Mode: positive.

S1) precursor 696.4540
**Small (up to 15%)** 132.1023 [C6H14NO2+] 157.0593 274.1422 293.2275 362.2525 431.2707 449.2858 465.3018 483.3188 [C24H43N4O6+] 537.3658 547.3533 [C34H47N2O4+]
**Large (over 15%)** 159.1132 [C7H15N2O2+] 187.1086 [C8H15N2O3+] 231.1701 [C11H23N2O3+] 256.1288 [C11H18N3O4+] 264.2306 [C15H28N4+•] 270.1454 [C12H20N3O4+] 292.2261 [C18H30NO2+] 310.2358 [C16H30N4O2+•] 351.2659 [C20H35N2O3+] 361.2464 379.2570 405.2333 [C17H33N4O7+] 430.2676 448.2807 [C24H38N3O5+] 466.2871 [C19H40N5O8+] 693.4736 694.4766
Result: Likely formula C35H61N5O9 ([M+H]+, ion C35H62N5O9+). Class: Peptidomimetics. Estimated probability 0.95. It comes off at 397 s.
Structure candidates for C35H61N5O9 [M+H]+, most likely first: 0.18 Stephensiolide J, CCCCCCCCC=CCCCC(=O)NC1C(=O)NC(CO)C(=O)NC(CO)C(=O)NC(C(C)C)C(=O)NC(C(C)CC)C(=O)OC1C; 0.82 not listed

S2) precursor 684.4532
**Small (up to 15%)** 175.0726 199.1822 240.0967 [C10H14N3O4+] 332.2170 [C15H30N3O5+] 336.2348 394.2718 419.2475 441.2808 457.2987 458.2896 535.3521 [C33H47N2O4+] 553.3544
**Large (over 15%)** 173.1279 [C8H17N2O2+] 201.1219 238.2164 [C15H28NO+] 245.1869 [C12H25N2O3+] 266.2107 [C16H28NO2+] 267.2146 270.1443 [C12H20N3O4+] 284.2205 288.1550 [C12H22N3O5+] 325.2483 [C18H33N2O3+] 335.2314 353.2424 [C19H33N2O4+] 404.2524 422.2626 423.2644 440.2756 [C22H38N3O6+]
Result: Likely formula C34H61N5O9 ([M+H]+, ion C34H62N5O9+). Class: Peptidomimetics. Estimated probability 0.99. It comes off at 398 s.

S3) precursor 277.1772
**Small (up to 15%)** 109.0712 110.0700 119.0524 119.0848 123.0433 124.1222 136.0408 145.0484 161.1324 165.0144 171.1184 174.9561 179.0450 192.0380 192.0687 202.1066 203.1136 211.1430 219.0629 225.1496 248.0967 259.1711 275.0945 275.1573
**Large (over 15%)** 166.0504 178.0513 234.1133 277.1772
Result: No annotation. It comes off at 210 s.

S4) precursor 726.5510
**Small (up to 15%)** 109.1021 133.1029 147.1183 235.2061 [C16H27O+] 253.2365 259.2419 [C19H31+] 294.2786 [C19H36NO+] 318.2808 [C21H36NO+] 330.2820 349.2941 366.3002 [C22H40NO3+] 482.4714 [C34H60N+] 483.4728 498.4661 [C34H60NO+] 499.4670 511.4693 512.4780 529.4780 530.4938 [C35H64NO2+] 546.4883 [C35H64NO3+] 547.4951 708.5371
**Large (over 15%)** 252.2317 [C16H30NO+] 276.2678 [C19H34N+] 277.2702 348.2871 510.4656 528.4763 [C35H62NO2+]
Result: [M+H]+ of HexCer 35:3;O3, C41H75NO9. Estimated probability 0.90. It comes off at 517 s.

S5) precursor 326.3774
**Small (up to 15%)** 123.1186 147.1164 151.0315 159.0704 165.0034 173.0862 184.0697 184.2039 187.2248 215.0552 223.0507 254.1935 254.2814 256.1288 265.1596 271.0976 296.2349 298.1701 298.3200 310.3480 [C21H44N+ (CH4 lost)] 311.3470 321.3624
**Large (over 15%)** 186.2213 [C12H28N+] 326.3766 [precursor]
Result: [M]+ of C22H48N: Didecyl-dimethylammonium, CCCCCCCCCC[N+](C)(C)CCCCCCCCCC, or an isomer much like it. Class: Organonitrogen compounds. Estimated probability 0.91. It comes off at 409 s.
Structure candidates for C22H48N [M]+, most likely first: 0.47 Didecyl-dimethylammonium, CCCCCCCCCC[N+](C)(C)CCCCCCCCCC; 0.53 not listed

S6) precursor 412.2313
**Small (up to 15%)** 114.1301 131.0881 132.1020 143.0865 [C11H11+] 145.1016 [C11H13+] 147.0771 157.0999 159.0839 159.1165 [C12H15+] 171.1171 [C13H15+] 173.1334 [C13H17+] 189.0923 189.1293 201.1264 [C14H17O+] 204.0733 205.1268 227.1064 235.1323 [C14H19O3+] 281.1401
**Large (over 15%)** 175.0746 [C11H11O2+] 199.1120 [C14H15O+] 203.0700 [C12H11O3+] 217.1228 [C14H17O2+] 220.0994 221.0806 [C12H13O4+] 222.0854 245.1174 263.1279 [C15H19O4+]
Result: The ion is C21H34NO7+. Estimated probability 0.94. It comes off at 211 s.

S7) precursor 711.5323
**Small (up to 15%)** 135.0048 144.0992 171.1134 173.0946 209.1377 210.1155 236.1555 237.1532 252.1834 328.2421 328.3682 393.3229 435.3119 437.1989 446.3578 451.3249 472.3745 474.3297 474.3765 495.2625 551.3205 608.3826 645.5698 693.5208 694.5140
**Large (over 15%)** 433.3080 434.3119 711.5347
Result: Unknown. It comes off at 713 s.

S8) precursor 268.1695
**Small (up to 15%)** 110.0639 115.0580 120.0432 130.0654 [C9H8N+] 145.0516 158.0670 159.0191 160.0484 160.0751 [C10H10NO+] 170.0570 173.0799 182.0982 183.0671 185.0817 186.0874 196.0767 197.0852 200.1018 202.1124 211.0979 212.1071 214.1230
**Large (over 15%)** 159.0687 [C10H9NO+•] 172.0760 [C11H10NO+ (C7H12 lost)] 184.0759 [C12H10NO+ (C6H12 lost)] 198.0911 [C13H12NO+ (C5H10 lost)] 199.1009 268.1700 [precursor]
Result: Likely formula C18H21NO ([M+H]+, ion C18H22NO+). Class: Quinolines and derivatives. Estimated probability 0.93. It comes off at 283 s.
Structure candidates for C18H21NO [M+H]+, most likely first: 0.30 2-nona-3,6-dienyl-1H-quinolin-4-one, CCC=CCC=CCCc1cc(=O)c2ccccc2[nH]1; 0.70 not listed

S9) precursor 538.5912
**Small (up to 15%)** 114.0969 142.9568 151.1119 205.0277 207.1050 245.2258 265.1528 271.0498 274.2767 282.3111 283.3221 284.3272 336.8033 338.3824 339.3786 350.3401 384.4113 385.4214 493.5537 499.2687 500.3086 536.4762 536.5289 538.5866 [precursor]
**Large (over 15%)** 282.2769 300.3252 [C19H42NO+] 301.3286 536.6161
Result: The ion is C36H76NO+. Estimated probability 0.94. It comes off at 650 s.

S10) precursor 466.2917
**Small (up to 15%)** 95.0845 107.0829 109.1028 121.1018 [C9H13+] 122.1095 123.1158 125.0994 135.1159 [C10H15+] 137.1321 139.1131 142.0842 144.1084 149.1319 151.1468 155.0100 163.1460 173.0962 175.1487 177.1614 192.0168 192.0811 192.1191 192.1731 195.1152 271.1283 294.2715
**Large (over 15%)** 325.2740 [C20H37O3+] 326.2766
Result: Level 3: LPE 17:1 | C22H44NO7P | [M+H]+. Double-bond position and branching are not determined. It comes off at 348 s.

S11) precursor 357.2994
**Small (up to 15%)** 97.0657 [C6H9O+] 97.1012 [C7H13+] 108.0900 110.1058 111.1162 [C8H15+] 122.1040 123.1148 125.0959 [C8H13O+] 139.1115 [C9H15O+] 165.1627 182.1642 191.1813 195.1724 338.3781 354.4003
**Large (over 15%)** 95.0866 107.0869 109.1020 [C8H13+] 121.1012 [C9H13+] 135.1179 149.1327 [C11H17+] 153.1275 [C10H17O+] 163.1487 [C12H19+] 177.1625 247.2400 265.2530 [C18H33O+ (C3H8O3 lost)] 266.2583 339.2902 [C21H39O3+ (H2O lost)]
Result: Likely formula C21H40O4 ([M+H]+, ion C21H41O4+). Class: Glycerolipids. Estimated probability 0.94. It comes off at 441 s.

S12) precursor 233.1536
**Small (up to 15%)** 103.0582 107.0509 107.0880 109.1037 116.0641 119.0864 [C9H11+] 121.1034 128.0619 130.0765 131.0489 [C9H7O+] 133.1025 143.0874 145.0648 [C10H9O+ (C5H12O lost)] 159.1197 163.0758 [C10H11O2+ (C5H10 lost)] 187.1449 188.1478
**Large (over 15%)** 105.0714 117.0703 [C9H9+] 129.0717 131.0863 [C10H11+] 135.0451 [C8H7O2+ (C7H14 lost)] 145.1025 149.0620 159.0824 173.0966 [C12H13O+ (C3H8O lost)] 177.0924 191.1065 [C12H15O2+ (C3H6 lost)]
Result: The ion is C15H21O2+. Another ion of the same compound would help confirm this. Estimated probability 0.95. It comes off at 284 s.

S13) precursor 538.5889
**Small (up to 15%)** 123.1189 155.0942 197.1873 212.2382 237.1102 256.2729 268.3001 282.2763 282.3143 [C19H40N+] 283.2821 283.3211 284.3224 296.3242 299.3192 302.3300 305.1451 311.2957 319.7957 324.3556 338.3340 338.3750 339.3986 354.8090 499.2743 538.5845
**Large (over 15%)** 300.3248 [C19H42NO+] 301.3339 536.6171
Result: The ion is C36H76NO+. Estimated probability 0.94. It comes off at 686 s.

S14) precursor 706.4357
**Small (up to 15%)** 328.1402 354.1950 410.2926 423.2173 434.2655 441.2375 [C23H34N2NaO5+] 462.2550 467.2112 467.2510 480.2690 481.2703 547.3467 548.3362 563.3433 575.3383 [C28H48N4NaO7+] 576.3454 594.3533 595.3539 644.4043 645.3962 662.4129 663.4169 688.4263 [C34H59N5NaO8+ (H2O lost)] 689.4276 703.4277 704.4086
**Large (over 15%)** 593.3505 [C28H50N4NaO8+] 706.4346 [precursor]
Result: Likely formula C34H61N5O9 ([M+Na]+, ion C34H61N5NaO9+). Class: Peptidomimetics. Estimated probability 0.95. It comes off at 399 s.
Structure candidates for C34H61N5O9 [M+Na]+, most likely first: 0.18 Stephensiolide K, CCCCCCCCCCCC(=O)NC1C(=O)NC(CO)C(=O)NC(CO)C(=O)NC(C(C)CC)C(=O)NC(C(C)CC)C(=O)OC1C; 0.03 CCCCCCC1CC(=O)NC(CC(C)C)C(=O)NC(CO)C(=O)NC(C(C)O)C(=O)NC(CC(C)C)C(=O)NC(C(C)CC)C(=O)O1 (in silico); 0.79 not listed

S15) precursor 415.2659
**Small (up to 15%)** 133.1040 135.1153 157.0671 159.1132 161.0600 161.1156 181.0481 186.9950 202.1143 217.1002 217.1192 219.0496 223.1339 231.0846 [C8H16NaO6+] 242.0865 245.0639 257.0869 259.1689 276.2660 302.2015 319.0565 331.2279 339.1781 339.2584 375.2181
**Large (over 15%)** 397.2574 [C20H38NaO6+ (H2O lost)] 398.2629 415.2662 [precursor]
Result: Likely formula C20H40O7 ([M+Na]+, ion C20H40NaO7+). Estimated probability 0.91. It comes off at 292 s.

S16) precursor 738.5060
**Small (up to 15%)** 107.0869 121.1033 123.1178 [C9H15+] 135.1200 147.1173 [C11H15+] 149.1351 164.0107 [C4H7NO4P+] 175.1501 236.1488 [C10H22NO5+] 263.2309 266.2490 [C17H32NO+] 306.2760 335.2597 [C21H35O3+] 337.2640 362.3033 368.3524 [C23H46NO2+] 475.3822 524.4836 [C36H62NO+] 542.4869 599.4981 601.5178 [C39H69O4+] 734.6028 735.5969
**Large (over 15%)** 276.2667 474.3783 597.4897 [C39H65O4+] 598.4959 736.6097
Result: Level 3: PE 36:5 | C41H72NO8P | [M+H]+. It comes off at 528 s.

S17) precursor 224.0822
**Small (up to 15%)** 125.0413 152.0495 170.0650 171.0543 181.0736 182.0785 196.0862 [C12H10N3+ (CO lost)] 198.0754 208.0559 212.0594 224.0819 [precursor]
**Large (over 15%)** 179.0604 [C12H7N2+ (CH3NO lost)] 180.0633 197.0701 [C12H9N2O+ (HCN lost)] 207.0559 [C13H7N2O+ (NH3 lost)]
Result: phenazine-1-carboxamide, NC(=O)c1cccc2nc3ccccc3nc12; C13H9N3O, [M+H]+. No standard was run. Class: Diazanaphthalenes. Estimated probability 0.94. It comes off at 227 s.
Structure candidates for C13H9N3O [M+H]+, most likely first: 0.94 phenazine-1-carboxamide, NC(=O)c1cccc2nc3ccccc3nc12; 0.06 not listed

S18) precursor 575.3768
**Small (up to 15%)** 183.1498 185.0920 211.1449 256.1289 296.1973 349.1808 355.1985 381.2457 408.1926 440.2489 517.3702 [C26H54NaO8+ (C2H2O2 lost)] 518.3687
**Large (over 15%)** 407.1880 [C16H32NaO10+] 575.3756 [precursor]
Result: Likely formula C28H56O10 ([M+Na]+, ion C28H56NaO10+). Estimated probability 0.96. It comes off at 385 s.
Structure candidates for C28H56O10 [M+Na]+, most likely first: 0.45 CCCCCCCCCCCCOCCOCCOCCOCCOCCOCCOCCOCC(=O)O; 0.05 CCCCCCCCCCCCOC(=O)COCCOCCOCCOCCOCCOCCOCCO (in silico); 0.50 not listed

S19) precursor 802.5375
**Small (up to 15%)** 121.1031 128.9516 137.1326 158.9646 161.1395 164.9966 175.1447 206.8703 216.9203 263.2238 309.1944 428.7422 463.2143 530.7686 598.5006 599.5050 [C39H67O4+] 621.4823 717.4391 744.4645 745.4832
**Large (over 15%)** 146.9825 [C2H5NaO4P+] 184.0729 226.9504 597.4857 619.4647 620.4739 743.4629 [C41H69NaO8P+ (C3H9N lost)] 802.5338 [precursor]
Result: [M+Na]+ of PC 36:5, C44H78NO8P. Estimated probability 0.93. It comes off at 737 s.

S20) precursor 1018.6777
**Small (up to 15%)** 325.2174 [C22H29O2+] 369.2784 [C25H37O2+] 467.3074 483.3171 511.3204 522.2647 553.2418 554.2684 559.3371 744.4992 745.5117 746.5047 857.5993 930.6119 [C50H84N5O11+ (C3H8N2O lost)] 931.6331 [C51H87N4O11+ (C2H5N3O lost)] 1016.6470
**Large (over 15%)** 1018.6802 [precursor]
Result: The ion is C53H92N7O12+. Class: Fatty Acyls. Estimated probability 0.92. It comes off at 449 s.

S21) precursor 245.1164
**Small (up to 15%)** 103.0596 117.0730 125.0598 [C7H9O2+] 131.0834 132.0572 141.0544 [C7H9O3+] 141.0726 145.0656 [C10H9O+] 147.0457 151.0381 [C8H7O3+ (C7H10 lost)] 158.0468 159.0620 161.0423 170.0218 171.0777 175.0786 176.0419 185.0566 185.0787 201.0533 207.0992 217.1073 227.1083 241.1126 243.1525
**Large (over 15%)** 175.0389 [C10H7O3+ (C5H10 lost)] 189.0581 226.2176
Result: The ion is C15H17O3+. Estimated probability 0.93. It comes off at 278 s.

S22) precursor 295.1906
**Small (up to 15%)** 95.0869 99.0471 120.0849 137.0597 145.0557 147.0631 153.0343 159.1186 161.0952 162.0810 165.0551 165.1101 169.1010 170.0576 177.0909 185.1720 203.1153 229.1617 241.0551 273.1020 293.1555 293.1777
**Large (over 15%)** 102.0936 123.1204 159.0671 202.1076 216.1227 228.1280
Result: Not annotated. It comes off at 225 s.

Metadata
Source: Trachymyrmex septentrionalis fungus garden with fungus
Mass spectrometer: maXis
Method: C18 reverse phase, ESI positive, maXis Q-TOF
Strain: JKS1884
Material: fungus garden
Extract: dichloromethane-methanol 2:1
Data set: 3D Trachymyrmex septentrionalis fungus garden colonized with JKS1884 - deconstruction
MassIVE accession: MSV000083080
